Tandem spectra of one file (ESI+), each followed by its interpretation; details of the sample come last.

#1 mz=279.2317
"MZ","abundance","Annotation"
"279.2316","0.345","precursor"
"219.0570","0.796",""
"173.1325","0.101",""
"137.1326","0.156","C10H17+"
"135.1169","0.074","C10H15+"
"131.0855","0.072","C10H11+"
"123.1170","0.211","C9H15+"
"121.1014","0.100","C9H13+"
"109.1015","0.353","C8H13+"
"107.0860","0.097","C8H11+"
"95.0860","0.969","C7H11+"
"93.0704","0.126","C7H9+"
"81.0705","1.000","C6H9+"
"79.0548","0.099","C6H7+"
Call: Ion formula C18H31O2+; adduct and structure open. Observed at 12.1 min.

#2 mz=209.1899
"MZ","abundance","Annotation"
"209.1900","1.000","precursor"
"191.1794","0.065","C14H23+"
"167.1431","0.086","C11H19O+"
"153.1274","0.268","C10H17O+"
"135.1169","0.264","C10H15+"
"125.0963","0.245","C8H13O+"
"121.1014","0.093","C9H13+"
"117.9598","0.105",""
"111.0807","0.086","C7H11O+"
"109.1015","0.135","C8H13+"
"107.0859","0.169","C8H11+"
"95.0860","0.236","C7H11+"
"85.1017","0.185","C6H13+"
"83.0861","0.166","C6H11+"
Call: Ion formula C14H25O+; adduct and structure open. Observed at 11.1 min.
Possible structures for C14H26O2 [M+H-H2O]+ (probability): 2,4,7,9-Tetramethyl-5-decyne-4,7-diol, CC(C)CC(C)(O)C#CC(C)(O)CC(C)C 0.30; other 0.70

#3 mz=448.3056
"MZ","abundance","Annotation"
"430.2946","0.132",""
"412.2846","1.000","C26H38NO3+"
"337.2526","0.673","C24H33O+"
"319.2420","0.339","C24H31+"
"227.1433","0.169","C16H19O+"
"213.1637","0.185","C16H21+"
"209.1326","0.313","C16H17+"
"199.1482","0.153","C15H19+"
"159.1170","0.142","C12H15+"
"158.0813","0.161","C7H12NO3+ from *C(C)CCC(=O)NCC(=O)O"
"157.1012","0.115","C12H13+"
"105.0703","0.169","C8H9+"
"95.0860","0.117","C7H11+"
"76.0400","0.277","C2H6NO2+"
Call: Level 2: glycocholic acid | C26H43NO6 | [M+H-H2O]+ | C12CC(O)CCC1(C)C1CC(O)C3(C)C(C(C)CCC(=O)NCC(=O)O)CCC3C1C(O)C2 Isomers are not excluded. Compound class: Lipids and lipid-like molecules > Steroids and steroid derivatives. Observed at 11.1 min.

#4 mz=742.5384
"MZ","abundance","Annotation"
"601.5190","1.000","C39H69O4+"
"184.0735","0.107","C5H15NO4P+"
"135.1168","0.073","C10H15+"
"123.1171","0.060","C9H15+"
"121.1014","0.102","C9H13+"
"109.1015","0.141","C8H13+"
"107.0860","0.074","C8H11+"
"97.1017","0.088","C7H13+"
"95.0861","0.285","C7H11+"
"93.0704","0.127","C7H9+"
"91.0547","0.046","C7H7+"
"83.0861","0.122","C6H11+"
"81.0705","0.351","C6H9+"
"79.0549","0.104","C6H7+"
Call: Ion formula C41H77NO8P+; adduct and structure open. Class: Glycerophospholipids. Observed at 13.0 min.

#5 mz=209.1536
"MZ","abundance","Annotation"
"151.1122","0.105","C10H15O+"
"137.9677","0.088",""
"131.9742","0.128",""
"127.0755","0.081","C7H11O2+"
"123.1173","0.105","C9H15+"
"123.0809","0.078","C8H11O+"
"119.9574","0.265",""
"113.9641","0.168",""
"109.1017","0.207","C8H13+"
"109.0650","0.081","C7H9O+"
"95.0861","0.258","C7H11+"
"91.0548","1.000","C7H7+"
"90.9484","0.103",""
"81.0706","0.148","C6H9+"
Call: Ion C13H21O2+, likely [M+H]+ of C13H20O2; structure open. Observed at 11.9 min.

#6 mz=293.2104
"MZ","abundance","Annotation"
"293.2104","1.000","precursor"
"275.2005","0.119","C18H27O2+"
"223.1328","0.160","C13H19O3+"
"163.1117","0.134","C11H15O+"
"151.1118","0.066","C10H15O+"
"149.0961","0.084","C10H13O+"
"145.1012","0.056","C11H13+"
"107.0858","0.049","C8H11+"
"95.0859","0.054","C7H11+"
"95.0496","0.430","C6H7O+"
"93.0704","0.057","C7H9+"
"83.0861","0.043","C6H11+"
"81.0705","0.076","C6H9+"
"79.0549","0.057","C6H7+"
Call: Ion formula C18H29O3+; adduct and structure open. Observed at 11.8 min.

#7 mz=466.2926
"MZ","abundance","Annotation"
"325.2737","1.000","C20H37O3+"
"135.1169","0.056","C10H15+"
"121.1014","0.059","C9H13+"
"109.1016","0.049","C8H13+"
"107.0859","0.046","C8H11+"
"97.1016","0.075","C7H13+"
"95.0860","0.118","C7H11+"
"93.0704","0.063","C7H9+"
"83.0861","0.114","C6H11+"
"81.0705","0.107","C6H9+"
Call: Level 3: LPE 17:1 | C22H44NO7P | [M+H]+. Observed at 12.2 min.

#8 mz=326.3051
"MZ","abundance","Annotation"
"326.3055","1.000","precursor"
"309.2791","0.292","C20H37O2+"
"308.2947","0.168",""
"265.2519","0.046",""
"135.1172","0.061","C10H15+"
"121.1012","0.129","C9H13+"
"109.1016","0.062","C8H13+"
"107.0861","0.070","C8H11+"
"97.1018","0.121","C7H13+"
"95.0861","0.181","C7H11+"
"93.0705","0.106","C7H9+"
"83.0862","0.166","C6H11+"
"81.0704","0.151","C6H9+"
"79.0549","0.073","C6H7+"
Call: Ion formula C20H40NO2+; adduct and structure open. Class: Organonitrogen compounds. Observed at 14.0 min.

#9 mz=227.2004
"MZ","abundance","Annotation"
"191.1795","0.624","C14H23+"
"151.1482","0.732","C11H19+"
"149.1326","0.462","C11H17+"
"135.1169","0.453",""
"123.1171","0.384","C9H15+"
"121.1014","0.546","C9H13+"
"109.1016","1.000","C8H13+"
"107.0859","0.386","C8H11+"
"99.0809","0.123","C6H11O+"
"95.0861","0.981","C7H11+"
"93.0705","0.168","C7H9+"
"85.0654","0.189","C5H9O+"
"83.0861","0.315","C6H11+"
"81.0705","0.264","C6H9+"
Call: Ion C14H27O2+, likely [M+H]+ of C14H26O2; structure open. Observed at 11.4 min.

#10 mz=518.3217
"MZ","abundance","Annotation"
"518.3211","0.181","precursor"
"459.2483","0.443","C21H41NaO7P+"
"313.2736","0.086",""
"146.9818","0.134","C2H5NaO4P+"
"104.1075","1.000","C5H14NO+"
"86.0970","0.167","C5H12N+"
Call: [M+Na]+ of LPC 16:0, C24H50NO7P; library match, given at the level the spectrum supports. The spectrum gives chain length, not branching or attachment site. Class: lysophosphatidylcholine. Observed at 13.1 min.

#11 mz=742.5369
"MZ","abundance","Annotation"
"601.5192","1.000","C39H69O4+"
"184.0734","0.206","C5H15NO4P+"
"135.1174","0.065","C10H15+"
"123.1173","0.046","C9H15+"
"121.1015","0.118","C9H13+"
"109.1017","0.131","C8H13+"
"107.0861","0.079","C8H11+"
"97.1017","0.086","C7H13+"
"95.0861","0.272","C7H11+"
"93.0704","0.121","C7H9+"
"86.0971","0.068","C5H12N+"
"83.0863","0.116","C6H11+"
"81.0705","0.374","C6H9+"
"79.0550","0.099","C6H7+"
Call: Ion formula C41H77NO8P+; adduct and structure open. Class: Glycerophospholipids. Observed at 12.7 min.

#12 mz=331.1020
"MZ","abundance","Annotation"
"253.1311","0.057",""
"169.0495","0.213","C8H9O4+"
"139.0390","0.045","C7H7O3+"
"127.0391","0.892","C6H7O3+"
"109.0287","1.000","C6H5O2+"
"98.9846","0.309",""
"97.0289","0.093","C5H5O2+"
"81.0341","0.188","C5H5O+"
Call: Ion formula C14H19O9+; adduct and structure open. Class: Carboxylic acids and derivatives. Observed at 11.0 min.
Possible structures for C14H20O10 [M+H-H2O]+ (probability): CC(=O)OCC1OC(O)C(OC(C)=O)C(OC(C)=O)C1OC(C)=O 0.18; other 0.82

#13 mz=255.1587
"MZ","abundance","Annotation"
"255.1586","0.134","precursor"
"195.1380","1.000","C12H19O2+"
"191.1431","0.040","C13H19O+"
"167.1430","0.104","C11H19O+"
"151.1481","0.125","C11H19+"
"149.1325","0.142","C11H17+"
"139.0753","0.133","C8H11O2+"
"137.0961","0.076","C9H13O+"
"135.0805","0.053","C9H11O+"
"125.0963","0.064","C8H13O+"
"111.0808","0.051","C7H11O+"
"109.1015","0.223","C8H13+"
"107.0858","0.042","C8H11+"
"95.0860","0.071","C7H11+"
Call: Ion formula C14H23O4+; adduct and structure open. Observed at 10.6 min.

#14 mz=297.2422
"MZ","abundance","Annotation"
"279.2318","1.000","C18H31O2+"
"261.2213","0.279","C18H29O+"
"243.2110","0.187","C18H27+"
"147.1169","0.396","C11H15+"
"121.1015","0.219","C9H13+"
"113.0965","0.219","C7H13O+"
"109.1016","0.258","C8H13+"
"107.0860","0.214","C8H11+"
"99.0809","0.611","C6H11O+"
"95.0860","0.546","C7H11+"
"93.0705","0.226","C7H9+"
"85.1018","0.222","C6H13+"
"81.0705","0.692","C6H9+"
"71.0863","0.682","C5H11+"
Call: Ion formula C18H33O3+; adduct and structure open. Observed at 11.3 min.

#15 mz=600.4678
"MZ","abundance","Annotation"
"583.4415","0.076","C30H63O10+"
"301.2735","0.051",""
"257.2471","0.096",""
"177.1122","0.195","C8H17O4+"
"133.0860","0.505","C6H13O3+"
"117.0913","0.066","C6H13O2+"
"97.1016","0.061","C7H13+"
"89.0603","1.000","C4H9O2+"
"87.0446","0.069","C4H7O2+"
"85.1018","0.188","C6H13+"
"73.0655","0.062","C4H9O+"
"71.0863","0.237","C5H11+"
Call: [M+NH4]+ of Polidocanol (C30H62O10); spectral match. CCCCCCCCCCCCOCCOCCOCCOCCOCCOCCOCCOCCOCCO Chain isomers are possible. (Organooxygen compounds). Observed at 13.3 min.

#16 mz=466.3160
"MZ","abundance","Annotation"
"430.2950","0.190",""
"412.2847","1.000","C26H38NO3+"
"337.2524","0.589",""
"319.2421","0.330","C24H31+"
"227.1787","0.098",""
"227.1433","0.165","C16H19O+"
"213.1637","0.147","C16H21+"
"209.1325","0.317","C16H17+"
"199.1481","0.140","C15H19+"
"159.1168","0.126","C12H15+"
"158.0812","0.133","C7H12NO3+ from *C(C)CCC(=O)NCC(=O)O"
"157.1012","0.100","C12H13+"
"107.0859","0.100","C8H11+"
"76.0399","0.242","C2H6NO2+"
Call: Neutral formula C26H43NO6 ([M+H]+); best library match glycocholic acid, SMILES CC(CCC(=O)NCC(=O)O)C1CCC2C3C(O)CC4CC(O)CCC4(C)C3CC(O)C12C. Compound class: Lipids and lipid-like molecules / Steroids and steroid derivatives. Observed at 11.0 min.

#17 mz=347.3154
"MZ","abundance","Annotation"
"329.0950","0.053",""
"229.0642","0.050",""
"151.0966","0.342","C6H15O4+"
"133.0861","0.178",""
"107.0705","0.082","C4H11O3+"
"89.0603","1.000",""
"85.1018","0.193","C6H13+"
"71.0863","0.290","C5H11+"
Call: Ion C20H43O4+, likely [M+H]+ of C20H42O4; structure open. Class: Organooxygen compounds. Observed at 14.4 min.
Possible structures for C20H42O4 [M+H]+ (probability): 2-[2-(2-tetradecoxyethoxy)ethoxy]ethanol, CCCCCCCCCCCCCCOCCOCCOCCO 0.47; other 0.53

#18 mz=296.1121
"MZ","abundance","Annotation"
"278.2195","0.152",""
"251.1382","0.110",""
"250.1074","0.055","C13H16NO4+"
"166.0863","0.382","C9H12NO2+"
"131.0342","0.041","C5H7O4+"
"120.0810","1.000","C8H10N+"
"96.9956","0.046",""
"85.0290","0.272","C4H5O2+"
"81.0706","0.042","C6H9+"
Call: Ion C14H18NO6+, likely [M+H]+ of C14H17NO6; structure open. Class: Carboxylic acids and derivatives. Observed at 11.8 min.
Possible structures for C14H17NO6 [M+H]+ (probability): O=C(CCC(O)C(=O)O)NC(Cc1ccccc1)C(=O)O (in silico) 0.20; 2-[[(1R)-1-carboxy-2-phenylethyl]amino]pentanedioic acid, O=C(O)CCC(NC(Cc1ccccc1)C(=O)O)C(=O)O 0.03; other 0.77

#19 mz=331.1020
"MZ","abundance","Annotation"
"169.0495","0.228","C8H9O4+"
"139.0389","0.044","C7H7O3+"
"127.0391","0.919","C6H7O3+"
"109.0287","1.000","C6H5O2+"
"97.0288","0.094","C5H5O2+"
"81.0341","0.197","C5H5O+"
Call: Ion formula C14H19O9+; adduct and structure open. Class: Carboxylic acids and derivatives. Observed at 10.5 min.
Possible structures for C14H20O10 [M+H-H2O]+ (probability): CC(=O)OCC1OC(O)C(OC(C)=O)C(OC(C)=O)C1OC(C)=O 0.18; other 0.82

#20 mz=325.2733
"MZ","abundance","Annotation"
"325.2736","1.000","precursor"
"149.1326","0.050","C11H17+"
"135.1169","0.108","C10H15+"
"121.1015","0.137","C9H13+"
"109.1016","0.100","C8H13+"
"107.0859","0.096","C8H11+"
"97.1017","0.160","C7H13+"
"97.0654","0.047","C6H9O+"
"95.0860","0.250","C7H11+"
"93.0704","0.140","C7H9+"
"83.0861","0.247","C6H11+"
"81.0705","0.241","C6H9+"
"79.0548","0.083","C6H7+"
"71.0862","0.050","C5H11+"
Call: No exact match. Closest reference: MG 16:1 ([M+H-H2O]+ 311.2581), shifted by +14.0157 (+CH2). That gives C20H37O3+. Most simply one more CH2 (methylated form or homolog), position undetermined. Observed at 12.2 min.

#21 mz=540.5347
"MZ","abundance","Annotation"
"540.5352","1.000","precursor"
"311.2944","0.481","C20H39O2+"
"284.2947","0.154","C18H38NO+"
"283.2631","0.185","C18H35O2+"
"274.2743","0.043","C16H36NO2+"
"256.2635","0.522","C16H34NO+"
"102.0918","0.144","C5H12NO+"
"95.0860","0.033","C7H11+"
"88.0763","0.182","C4H10NO+"
"85.1018","0.035","C6H13+"
"83.0862","0.021","C6H11+"
"81.0705","0.023","C6H9+"
"71.0862","0.057","C5H11+"
"70.0658","0.091","C4H8N+"
Call: Ion formula C34H70NO3+; adduct and structure open. Observed at 13.6 min.

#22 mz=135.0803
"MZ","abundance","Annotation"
"135.0806","0.109","precursor"
"109.0652","0.096","C7H9O+"
"107.0859","1.000","C8H11+"
"105.0703","0.138","C8H9+"
"91.0548","0.159","C7H7+"
"79.0549","0.044","C6H7+"
Call: Ion formula C9H11O+; adduct and structure open. Class: Benzene and substituted derivatives. Observed at 11.2 min.

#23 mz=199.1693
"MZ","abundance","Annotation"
"199.1687","0.051","precursor"
"158.1540","0.364",""
"140.0470","0.064",""
"134.9722","0.271",""
"116.9618","0.154",""
"115.9644","0.125",""
"111.1172","1.000","C8H15+"
"102.0920","0.071",""
"92.0584","0.136",""
"91.0547","0.136","C7H7+"
"83.0861","0.103","C6H11+"
"81.0706","0.062","C6H9+"
"75.9361","0.073",""
"74.0971","0.128",""
Call: Ion formula C12H23O2+; adduct and structure open. Observed at 11.4 min.

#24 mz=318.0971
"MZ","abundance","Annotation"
"300.0884","0.162","C16H14NO5+"
"297.1611","0.636",""
"282.1385","0.181",""
"277.1416","0.210",""
"200.0552","0.499","C8H10NO5+"
"165.0182","0.302","C8H5O4+"
"154.0504","0.353","C7H8NO3+"
"136.0758","0.585","C8H10NO+"
"127.0394","0.549","C6H7O3+"
"109.0292","0.185","C6H5O2+"
"96.9959","0.168",""
"95.0134","0.548","C5H3O2+"
"91.0548","1.000","C7H7+"
"74.0244","0.531","C2H4NO2+"
Call: Ion C16H16NO6+, likely [M+H]+ of C16H15NO6; structure open. Class: Carboxylic acids and derivatives. Observed at 10.8 min.

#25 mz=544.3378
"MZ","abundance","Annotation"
"508.1948","0.048",""
"486.2669","0.519",""
"280.0940","0.049",""
"228.2020","0.044",""
"209.0789","0.072","C9H14NaO4+"
"201.8298","0.044",""
"182.8982","0.051",""
"146.9820","0.157","C2H5NaO4P+"
"123.0420","0.124","C5H8NaO2+"
"105.1109","0.177",""
"104.1075","1.000","C5H14NO+"
"95.0858","0.068","C7H11+"
"87.1005","0.059",""
"86.0971","0.167","C5H12N+"
Call: Ion C26H52NNaO7P+, likely [M+Na]+ of C26H52NO7P; structure open. Class: Glycerophospholipids. Observed at 13.6 min.

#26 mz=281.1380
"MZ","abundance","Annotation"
"147.0651","0.081","C6H11O4+"
"135.0805","1.000","C9H11O+"
"129.0547","0.107","C6H9O3+"
"119.0858","0.089","C9H11+"
"111.0444","0.101","C6H7O2+"
"107.0859","0.744","C8H11+"
"105.0703","0.043","C8H9+"
"91.0546","0.047","C7H7+"
"91.0395","0.081","C3H7O3+"
"85.0290","0.135","C4H5O2+"
"83.0497","0.130","C5H7O+"
"81.0341","0.057","C5H5O+"
Call: Ion formula C15H21O5+; adduct and structure open. Observed at 11.2 min.
Possible structures for C15H22O6 [M+H-H2O]+ (probability): Cc1ccc(C2OC(CO)C(O)C(C(O)CO)O2)cc1C 0.09; Cc1ccc(C2OCC(O)C(C(O)C(O)CO)O2)c(C)c1 0.05; other 0.86

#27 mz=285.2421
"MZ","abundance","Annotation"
"285.2423","1.000","precursor"
"229.2165","0.085","C14H29O2+"
"211.2056","0.076","C14H27O+"
"171.9907","0.066",""
"133.9746","0.081",""
"123.1173","0.073","C9H15+"
"115.9644","0.156",""
"109.1015","0.145","C8H13+"
"97.1016","0.051","C7H13+"
"95.0860","0.246","C7H11+"
"85.1018","0.208","C6H13+"
"83.0860","0.076","C6H11+"
"81.0705","0.177","C6H9+"
"71.0862","0.296","C5H11+"
Call: Ion formula C17H33O3+; adduct and structure open. Observed at 11.3 min.

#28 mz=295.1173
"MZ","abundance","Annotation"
"277.2160","0.180",""
"221.1172","0.287","C13H17O3+"
"193.1225","0.092","C12H17O2+"
"175.1116","0.100","C12H15O+"
"139.1117","0.086","C9H15O+"
"133.1012","0.084","C10H13+"
"133.0649","1.000","C9H9O+"
"107.0859","0.108","C8H11+"
"105.0704","0.094","C8H9+"
"101.0238","0.120","C4H5O3+"
"95.0860","0.094","C7H11+"
"85.0290","0.267","C4H5O2+"
"83.0862","0.087","C6H11+"
"81.0705","0.134","C6H9+"
Call: Ion formula C15H19O6+; adduct and structure open. Observed at 11.2 min.

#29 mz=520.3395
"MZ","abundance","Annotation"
"503.3326","0.096",""
"185.0769","0.236",""
"184.0734","1.000","C5H15NO4P+"
"125.0000","0.200","C2H6O4P+"
"105.1107","0.218",""
"104.1074","0.921","C5H14NO+"
"87.1003","0.082",""
"86.0970","0.351","C5H12N+"
Call: Lipid: LPC 18:2 (C26H50NO7P, [M+H]+). Observed at 12.3 min.

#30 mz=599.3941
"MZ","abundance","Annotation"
"229.1951","0.539","C17H25+"
"203.1795","0.667","C15H23+"
"189.1639","0.486","C14H21+"
"175.1482","0.463","C13H19+"
"161.1325","0.521","C12H17+"
"159.1169","0.485","C12H15+"
"147.1169","0.501","C11H15+"
"135.1170","0.677","C10H15+"
"133.1013","0.653","C10H13+"
"121.1014","0.714","C9H13+"
"119.0858","0.643","C9H11+"
"109.1016","0.919","C8H13+"
"107.0859","0.743","C8H11+"
"95.0860","1.000","C7H11+"
Call: Ion formula C36H55O7+; adduct and structure open. Observed at 12.6 min.

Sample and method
Study organism: Streptomyces
Acquired on: Q Exactive
Data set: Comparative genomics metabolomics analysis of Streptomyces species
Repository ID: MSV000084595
